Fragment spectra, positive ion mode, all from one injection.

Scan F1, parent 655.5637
strong (>30%): 91.0538 [C7H7+] 93.0695 [C7H9+] 95.0852 [C7H11+] 105.0696 [C8H9+] 109.1009 [C8H13+] 119.0853 [C9H11+] 133.1011 [C10H13+] 203.1791 [C15H23+] 655.5659 [precursor]
medium (5-30%): 97.1009 [C7H13+] 99.0800 [C6H11O+] 107.0853 [C8H11+] 111.1166 [C8H15+] 117.0697 [C9H9+] 121.1010 [C9H13+] 123.1166 [C9H15+] 125.0961 [C8H13O+] 129.0696 [C10H9+] 131.0854 [C10H11+] 135.1166 [C10H15+] 137.1323 [C10H17+] 143.0853 [C11H11+] 145.1011 [C11H13+] 147.1167 [C11H15+] 149.1323 [C11H17+] 159.1170 [C12H15+] 161.1322 [C12H17+] 163.1481 [C12H19+] 171.1163 [C13H15+] 173.1325 [C13H17+] 175.1477 [C13H19+] 185.1326 [C14H17+] 187.1483 [C14H19+] 189.1637 [C14H21+] 267.2681 [C18H35O+] 341.3047 [C21H41O3+]
What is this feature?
C43H75O4+; most likely C43H76O5 as [M+H-H2O]+. No structure assigned. Eluted at 58.7 min.

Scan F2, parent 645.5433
strong (>30%): 203.1792 [C15H23+] 269.2263 [C20H29+] 287.2367 [C20H31O+] 341.3047 [C21H41O3+]
medium (5-30%): 95.0852 [C7H11+] 109.1010 [C8H13+] 119.0854 [C9H11+] 121.1011 [C9H13+] 133.1012 [C10H13+] 147.1167 [C11H15+] 161.1324 [C12H17+] 171.1167 [C13H15+] 175.1480 [C13H19+] 185.1325 [C14H17+] 187.1480 [C14H19+] 189.1638 [C14H21+] 199.1481 [C15H19+] 243.2107 [C18H27+] 245.2262 [C18H29+] 259.2418 [C19H31+] 361.2736 [C23H37O3+]
weak (<5%): 105.0697 123.1167 131.0854 [C10H11+] 135.1167 145.1011 [C11H13+] 157.1011 173.1324 [C13H17+] 177.1637 [C13H21+] 189.1271 201.1637 [C15H21+] 203.1432 213.1637 259.2057 [C18H27O+] 285.2789 645.5430 [precursor]
Annotation?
C41H73O5+; most likely C41H72O5 as [M+H]+. No structure assigned. Eluted at 61.5 min.

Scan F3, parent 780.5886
strong (>30%): 389.3048 [C25H41O3+]
medium (5-30%): 294.3154 [C20H40N+] 392.2921
weak (<5%): 91.0539 93.0696 95.0853 [C7H11+] 105.0697 107.0853 109.1010 119.0855 121.1011 [C9H13+] 133.1012 135.1167
Annotation?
Ion formula C45H83NO7P+; adduct and structure open. Class: Glycerophospholipids. Eluted at 60.7 min.

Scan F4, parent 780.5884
strong (>30%): 184.0732 [C5H15NO4P+] 361.2738 [C23H37O3+] 389.3050 [C25H41O3+]
medium (5-30%): 91.0539 [C7H7+] 93.0696 [C7H9+] 95.0853 [C7H11+] 105.0697 [C8H9+] 107.0854 [C8H11+] 109.1010 [C8H13+] 117.0698 [C9H9+] 119.0855 [C9H11+] 121.1012 [C9H13+] 129.0546 [C6H9O3+] 131.0855 [C10H11+] 133.1013 [C10H13+] 135.1169 [C10H15+] 146.9818 147.1169 [C11H15+] 203.1794 [C15H23+] 294.3155 [C20H40N+] 322.3469 [C22H44N+] 392.2924 420.3239
weak (<5%): 97.0646 123.1168 145.1012 [C11H13+] 149.1324 157.1012 [C12H13+] 159.1167 161.1326 171.1168 [C13H15+] 175.1481 185.1325 269.2266 [C20H29+] 575.5036 597.4844
What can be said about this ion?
Ion formula C45H83NO7P+; adduct and structure open. Eluted at 61.7 min.

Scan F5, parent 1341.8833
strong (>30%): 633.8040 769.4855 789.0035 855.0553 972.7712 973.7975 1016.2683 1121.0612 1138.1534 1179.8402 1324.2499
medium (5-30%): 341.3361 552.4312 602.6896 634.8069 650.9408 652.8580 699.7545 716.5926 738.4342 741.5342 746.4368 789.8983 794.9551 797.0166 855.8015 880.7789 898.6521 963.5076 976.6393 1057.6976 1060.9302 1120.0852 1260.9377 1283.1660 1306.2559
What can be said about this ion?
Unassigned. Eluted at 60.4 min.

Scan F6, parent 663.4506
strong (>30%): 495.2658 [C30H40O4P+] 551.3287 [C34H48O4P+]
medium (5-30%): 439.2035 [C26H32O4P+] 607.3914 [C38H56O4P+ (C4H8 lost)]
Best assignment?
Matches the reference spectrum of Tris(2,4-di-tert-butylphenyl)phosphate. Formula C42H63O4P, ion [M+H]+, structure CC(C)(C)c1ccc(OP(=O)(Oc2ccc(C(C)(C)C)cc2C(C)(C)C)Oc2ccc(C(C)(C)C)cc2C(C)(C)C)c(C(C)(C)C)c1. Eluted at 58.6 min.

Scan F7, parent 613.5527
strong (>30%): 307.2991 [C21H39O+] 613.5549 [precursor]
medium (5-30%): 93.0695 [C7H9+] 95.0852 [C7H11+] 97.0644 [C6H9O+] 97.1008 [C7H13+] 107.0853 [C8H11+] 109.1009 [C8H13+] 111.1167 [C8H15+] 121.1010 [C9H13+] 123.1166 [C9H15+] 135.1167 [C10H15+] 149.1323 [C11H17+] 163.1478 [C12H19+] 287.2365 [C20H31O+] 595.5441 [C41H71O2+ (H2O lost)]
weak (<5%): 91.0539 105.0695 119.0853 131.0855 137.1325 175.1477 189.1642 262.2521 279.2671 289.2536 289.2892
What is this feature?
Formula C41H72O3 ([M+H]+), rings plus double bonds: 6. No structure assigned. Eluted at 59.6 min.

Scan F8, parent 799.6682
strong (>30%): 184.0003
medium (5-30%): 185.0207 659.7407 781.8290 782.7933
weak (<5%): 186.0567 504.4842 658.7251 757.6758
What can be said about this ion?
Unassigned. Eluted at 60.3 min.

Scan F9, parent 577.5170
strong (>30%): 95.0852 [C7H11+] 109.1010 [C8H13+] 577.5185 [precursor]
medium (5-30%): 97.1009 [C7H13+] 107.0854 [C8H11+] 111.1166 [C8H15+] 121.1011 [C9H13+] 123.1167 [C9H15+] 135.1167 [C10H15+] 137.1324 [C10H17+] 149.1324 [C11H17+] 151.1481 [C11H19+] 165.1635 [C12H21+] 239.2368 [C16H31O+] 247.2420 [C18H31+] 265.2524 [C18H33O+]
weak (<5%): 93.0695 [C7H9+] 97.0646 99.0804 111.0803 113.0960 125.0959 125.1324 [C9H17+] 139.1118 163.1481 [C12H19+] 177.1637 [C13H21+] 179.1794 191.1789 221.2264 [C16H29+] 313.2734
What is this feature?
Ion formula C37H69O4+; adduct and structure open. Class: Glycerolipids. Eluted at 61.0 min.

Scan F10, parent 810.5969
strong (>30%): 184.0731
medium (5-30%): 146.9818 [C2H5NaO4P+] 605.5508 [C39H73O4+] 627.5321 751.5242 [C41H77NaO8P+ (C3H9N lost)] 810.5978 [precursor]
weak (<5%): 185.0768
What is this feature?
Ion formula C44H86NNaO8P+; adduct and structure open. Class: Glycerophospholipids. Eluted at 60.6 min.

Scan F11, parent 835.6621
strong (>30%): 652.5999 776.5927 [C44H84NNaO6P+ (C3H9N lost)]
medium (5-30%): 146.9817 [C2H5NaO4P+] 184.0731
weak (<5%): 612.6074 630.6182 835.6672 [precursor]
What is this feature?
Lipid SM 42:2;O2 (C47H93N2O6P, [M+Na]+); chains and positions are not fixed. Eluted at 61.3 min.

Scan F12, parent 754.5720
strong (>30%): 93.0695 [C7H9+] 95.0852 [C7H11+] 121.1011 [C9H13+] 294.3153 [C20H40N+] 363.2891 [C23H39O3+] 392.2919 [C20H43NO4P+]
medium (5-30%): 91.0538 [C7H7+] 97.0645 [C6H9O+] 97.1008 [C7H13+] 105.0696 [C8H9+] 107.0853 [C8H11+] 109.1009 [C8H13+] 117.0696 [C9H9+] 119.0853 [C9H11+] 123.1166 [C9H15+] 129.0545 [C6H9O3+] 131.0855 [C10H11+] 133.1012 [C10H13+] 135.1167 [C10H15+] 145.1010 [C11H13+] 147.1168 [C11H15+] 149.0959 [C10H13O+] 149.1324 [C11H17+] 159.1167 [C12H15+] 173.1323 [C13H17+] 205.1949 [C15H25+] 271.2419 [C20H31+] 289.2525 [C20H33O+] 312.3262 [C20H42NO+]
weak (<5%): 135.0804 [C9H11O+] 137.1325 161.1322 [C12H17+] 163.1117 163.1482 [C12H19+] 184.0728 [C5H15NO4P+] 189.1642
Which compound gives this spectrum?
Ion formula C43H81NO7P+; adduct and structure open. Eluted at 60.5 min.

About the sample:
Species: Papio anubis
MS platform: LTQ Orbitrap Velos (Thermo Scientific)
Sample metadata: material: fetal cardiac tissue
Title: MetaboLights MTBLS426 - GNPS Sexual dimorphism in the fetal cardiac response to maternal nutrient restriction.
